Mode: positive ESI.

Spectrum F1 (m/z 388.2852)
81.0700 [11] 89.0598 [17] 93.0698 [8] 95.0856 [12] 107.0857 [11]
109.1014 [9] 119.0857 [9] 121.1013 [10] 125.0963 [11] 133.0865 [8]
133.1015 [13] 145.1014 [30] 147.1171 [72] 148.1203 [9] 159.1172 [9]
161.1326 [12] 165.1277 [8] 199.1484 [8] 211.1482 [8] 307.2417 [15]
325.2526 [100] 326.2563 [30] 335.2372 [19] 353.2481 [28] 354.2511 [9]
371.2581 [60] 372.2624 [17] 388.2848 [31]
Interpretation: Composition C24H38NO3+; not identified further. Likely class: Steroids and steroid derivatives. Retention time: 257 s.
Fragment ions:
- 388.2848 C24H38NO3+ precursor
- 371.2581 C24H35O3+ (loss of NH3)
- 353.2481 C24H33O2+ (loss of H2O + NH3)
- 335.2372 C24H31O+ (loss of 2 H2O + NH3)
- 325.2526 C23H33O+ (loss of CH5NO2)
- 307.2417 C23H31+ (loss of CH7NO3)
- 211.1482 C16H19+ (loss of C8H19NO3)
- 199.1484 C15H19+ (loss of C9H19NO3)
- 165.1277 C11H17O+
- 161.1326 C12H17+
- 159.1172 C12H15+
- 147.1171 C11H15+
- 145.1014 C11H13+
- 133.1015 C10H13+
- 125.0963 C8H13O+
- 121.1013 C9H13+
- 119.0857 C9H11+
- 109.1014 C8H13+
- 107.0857 C8H11+
- 95.0856 C7H11+
- 93.0698 C7H9+
- 81.0700 C6H9+

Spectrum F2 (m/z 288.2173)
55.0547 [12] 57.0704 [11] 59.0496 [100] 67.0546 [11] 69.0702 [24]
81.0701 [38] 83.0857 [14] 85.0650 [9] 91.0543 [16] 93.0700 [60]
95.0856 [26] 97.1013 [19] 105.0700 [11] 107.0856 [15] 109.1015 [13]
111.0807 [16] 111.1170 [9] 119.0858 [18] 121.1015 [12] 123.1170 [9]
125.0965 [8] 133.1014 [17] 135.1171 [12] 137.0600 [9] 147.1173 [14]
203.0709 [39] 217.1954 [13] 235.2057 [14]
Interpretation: Likely formula C15H26O4 ([M+NH4]+, ion C15H30NO4+). Retention time: 252 s.
Fragment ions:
- 147.1173 C11H15+ (loss of C4H15NO4)
- 137.0600 C8H9O2+ (loss of C7H21NO2)
- 135.1171 C10H15+ (loss of C5H15NO4)
- 133.1014 C10H13+ (loss of C5H17NO4)
- 125.0965 C8H13O+ (loss of C7H17NO3)
- 123.1170 C9H15+ (loss of C6H15NO4)
- 121.1015 C9H13+ (loss of C6H17NO4)
- 119.0858 C9H11+ (loss of C6H19NO4)
- 111.1170 C8H15+ (loss of C7H15NO4)
- 111.0807 C7H11O+ (loss of C8H19NO3)
- 109.1015 C8H13+ (loss of C7H17NO4)
- 107.0856 C8H11+ (loss of C7H19NO4)
- 105.0700 C8H9+ (loss of C7H21NO4)
- 97.1013 C7H13+ (loss of C8H17NO4)
- 95.0856 C7H11+ (loss of C8H19NO4)
- 93.0700 C7H9+ (loss of C8H21NO4)
- 91.0543 C7H7+ (loss of C8H23NO4)
- 85.0650 C5H9O+
- 83.0857 C6H11+
- 81.0701 C6H9+
- 69.0702 C5H9+
- 67.0546 C5H7+
- 59.0496 C3H7O+
- 57.0704 C4H9+
- 55.0547 C4H7+

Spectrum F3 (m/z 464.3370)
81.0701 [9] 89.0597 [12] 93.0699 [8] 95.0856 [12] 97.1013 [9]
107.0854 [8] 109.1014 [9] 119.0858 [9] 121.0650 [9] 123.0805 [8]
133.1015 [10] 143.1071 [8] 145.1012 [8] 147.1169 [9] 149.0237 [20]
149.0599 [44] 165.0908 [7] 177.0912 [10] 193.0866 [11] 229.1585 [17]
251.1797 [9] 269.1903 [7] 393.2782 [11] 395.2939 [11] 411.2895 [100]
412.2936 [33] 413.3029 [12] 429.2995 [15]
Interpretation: Likely formula C27H42O5 ([M+NH4]+, ion C27H46NO5+). Likely class: Steroids and steroid derivatives. Retention time: 265 s.
Fragment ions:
- 429.2995 C27H41O4+ (loss of H2O + NH3)
- 411.2895 C27H39O3+ (loss of 2 H2O + NH3)
- 393.2782 C27H37O2+ (loss of H9NO3)
- 251.1797 C19H23+
- 229.1585 C16H21O+
- 193.0866 C11H13O3+
- 177.0912 C11H13O2+
- 165.0908 C10H13O2+
- 149.0599 C9H9O2+
- 149.0237 C8H5O3+
- 147.1169 C11H15+
- 145.1012 C11H13+
- 143.1071 C8H15O2+
- 133.1015 C10H13+
- 123.0805 C8H11O+
- 121.0650 C8H9O+
- 119.0858 C9H11+
- 109.1014 C8H13+
- 107.0854 C8H11+
- 97.1013 C7H13+
- 95.0856 C7H11+
- 93.0699 C7H9+
- 81.0701 C6H9+

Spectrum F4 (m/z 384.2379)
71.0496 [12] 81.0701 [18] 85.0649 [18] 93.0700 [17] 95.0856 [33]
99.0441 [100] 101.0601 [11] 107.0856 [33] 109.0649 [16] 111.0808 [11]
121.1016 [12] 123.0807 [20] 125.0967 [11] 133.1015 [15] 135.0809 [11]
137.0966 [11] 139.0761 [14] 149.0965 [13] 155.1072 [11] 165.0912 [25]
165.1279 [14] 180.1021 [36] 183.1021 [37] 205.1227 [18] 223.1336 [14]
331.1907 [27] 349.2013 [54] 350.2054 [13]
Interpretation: Composition C20H34NO6+; not identified further. Retention time: 243 s.
Fragment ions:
- 349.2013 C20H29O5+ (loss of H2O + NH3)
- 331.1907 C20H27O4+ (loss of 2 H2O + NH3)
- 223.1336 C13H19O3+ (loss of C7H15NO3)
- 205.1227 C13H17O2+ (loss of C7H17NO4)
- 183.1021 C10H15O3+
- 180.1021 C10H14NO2+
- 165.1279 C11H17O+
- 165.0912 C10H13O2+
- 155.1072 C9H15O2+
- 149.0965 C10H13O+
- 139.0761 C8H11O2+
- 137.0966 C9H13O+
- 135.0809 C9H11O+
- 133.1015 C10H13+
- 125.0967 C8H13O+
- 123.0807 C8H11O+
- 121.1016 C9H13+
- 111.0808 C7H11O+
- 109.0649 C7H9O+
- 107.0856 C8H11+
- 101.0601 C5H9O2+
- 99.0441 C5H7O2+
- 95.0856 C7H11+
- 93.0700 C7H9+
- 85.0649 C5H9O+
- 81.0701 C6H9+
- 71.0496 C4H7O+

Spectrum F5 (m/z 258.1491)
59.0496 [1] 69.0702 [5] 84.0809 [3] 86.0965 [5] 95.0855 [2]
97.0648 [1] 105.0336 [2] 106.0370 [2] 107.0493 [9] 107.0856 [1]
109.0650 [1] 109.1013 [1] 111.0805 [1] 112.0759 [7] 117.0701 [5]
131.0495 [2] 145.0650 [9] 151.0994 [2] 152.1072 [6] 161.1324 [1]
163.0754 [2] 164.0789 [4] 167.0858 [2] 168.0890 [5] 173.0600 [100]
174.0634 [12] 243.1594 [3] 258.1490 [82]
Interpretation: Composition C16H20NO2+; not identified further. Likely class: Piperidines. Retention time: 238 s.
Fragment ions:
- 258.1490 C16H20NO2+ precursor
- 173.0600 C11H9O2+ (loss of C5H11N)
- 152.1072 C9H14NO+ (loss of C7H6O)
- 145.0650 C10H9O+ (loss of C6H11NO)
- 117.0701 C9H9+ (loss of C7H11NO2)
- 112.0759 C6H10NO+ (loss of C10H10O)
- 107.0493 C7H7O+ (loss of C9H13NO)
- 86.0965 C5H12N+ (loss of C11H8O2)
- 69.0702 C5H9+ (loss of C11H11NO2)

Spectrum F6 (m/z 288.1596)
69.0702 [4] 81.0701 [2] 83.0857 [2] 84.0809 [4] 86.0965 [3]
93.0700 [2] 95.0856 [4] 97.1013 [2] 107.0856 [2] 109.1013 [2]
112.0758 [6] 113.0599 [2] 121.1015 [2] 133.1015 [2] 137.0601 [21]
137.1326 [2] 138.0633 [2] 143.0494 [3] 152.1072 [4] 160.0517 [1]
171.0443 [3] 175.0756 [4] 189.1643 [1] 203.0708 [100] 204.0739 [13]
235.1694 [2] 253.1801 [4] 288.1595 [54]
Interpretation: Composition C17H22NO3+; not identified further. Retention time: 241 s.
Fragment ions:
- 288.1595 C17H22NO3+ precursor
- 203.0708 C12H11O3+ (loss of C5H11N)
- 152.1072 C9H14NO+ (loss of C8H8O2)
- 137.0601 C8H9O2+ (loss of C9H13NO)
- 112.0758 C6H10NO+ (loss of C11H12O2)
- 84.0809 C5H10N+
- 69.0702 C5H9+

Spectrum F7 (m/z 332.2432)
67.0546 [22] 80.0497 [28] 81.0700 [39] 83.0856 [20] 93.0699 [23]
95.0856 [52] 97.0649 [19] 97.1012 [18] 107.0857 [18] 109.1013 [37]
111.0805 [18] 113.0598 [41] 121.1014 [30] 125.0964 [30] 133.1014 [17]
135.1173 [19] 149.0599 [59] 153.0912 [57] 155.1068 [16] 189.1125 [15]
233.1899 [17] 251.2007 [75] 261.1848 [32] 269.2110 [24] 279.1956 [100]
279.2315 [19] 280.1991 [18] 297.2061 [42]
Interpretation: Composition C17H34NO5+; not identified further. Likely class: Fatty Acyls. Retention time: 256 s.
Fragment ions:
- 297.2061 C17H29O4+ (loss of H2O + NH3)
- 279.1956 C17H27O3+ (loss of 2 H2O + NH3)
- 269.2110 C16H29O3+ (loss of CH5NO2)
- 261.1848 C17H25O2+ (loss of H9NO3)
- 251.2007 C16H27O2+ (loss of CH7NO3)
- 233.1899 C16H25O+ (loss of CH9NO4)
- 189.1125 C9H17O4+ (loss of C8H17NO)
- 155.1068 C9H15O2+ (loss of C8H19NO3)
- 153.0912 C9H13O2+ (loss of C8H21NO3)
- 149.0599 C9H9O2+ (loss of C8H25NO3)
- 135.1173 C10H15+ (loss of C7H19NO5)
- 133.1014 C10H13+ (loss of C7H21NO5)
- 125.0964 C8H13O+
- 121.1014 C9H13+
- 113.0598 C6H9O2+
- 111.0805 C7H11O+
- 109.1013 C8H13+
- 107.0857 C8H11+
- 97.1012 C7H13+
- 97.0649 C6H9O+
- 95.0856 C7H11+
- 93.0699 C7H9+
- 83.0856 C6H11+
- 81.0700 C6H9+
- 67.0546 C5H7+

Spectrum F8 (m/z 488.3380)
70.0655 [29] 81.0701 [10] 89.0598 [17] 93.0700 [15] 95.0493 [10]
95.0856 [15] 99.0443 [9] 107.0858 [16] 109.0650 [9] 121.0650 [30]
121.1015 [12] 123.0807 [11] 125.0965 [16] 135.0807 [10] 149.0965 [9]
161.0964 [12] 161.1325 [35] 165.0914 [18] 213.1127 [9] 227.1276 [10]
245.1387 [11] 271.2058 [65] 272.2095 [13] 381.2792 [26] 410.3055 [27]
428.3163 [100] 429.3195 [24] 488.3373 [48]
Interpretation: Ion formula probably C29H46NO5+. Retention time: 239 s.
Fragment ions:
- 488.3373 C29H46NO5+ precursor
- 428.3163 C27H42NO3+ (loss of C2H4O2)
- 410.3055 C27H40NO2+ (loss of C2H6O3)
- 381.2792 C26H37O2+ (loss of C3H9NO3)
- 271.2058 C19H27O+
- 245.1387 C12H21O5+
- 227.1276 C12H19O4+
- 213.1127 C11H17O4+
- 165.0914 C10H13O2+
- 161.1325 C12H17+
- 161.0964 C11H13O+
- 149.0965 C10H13O+
- 135.0807 C9H11O+
- 125.0965 C8H13O+
- 123.0807 C8H11O+
- 121.1015 C9H13+
- 121.0650 C8H9O+
- 109.0650 C7H9O+
- 107.0858 C8H11+
- 99.0443 C5H7O2+
- 95.0856 C7H11+
- 95.0493 C6H7O+
- 93.0700 C7H9+
- 81.0701 C6H9+
- 70.0655 C4H8N+

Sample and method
Species: Homo sapiens
Instrument: Q Exactive
Study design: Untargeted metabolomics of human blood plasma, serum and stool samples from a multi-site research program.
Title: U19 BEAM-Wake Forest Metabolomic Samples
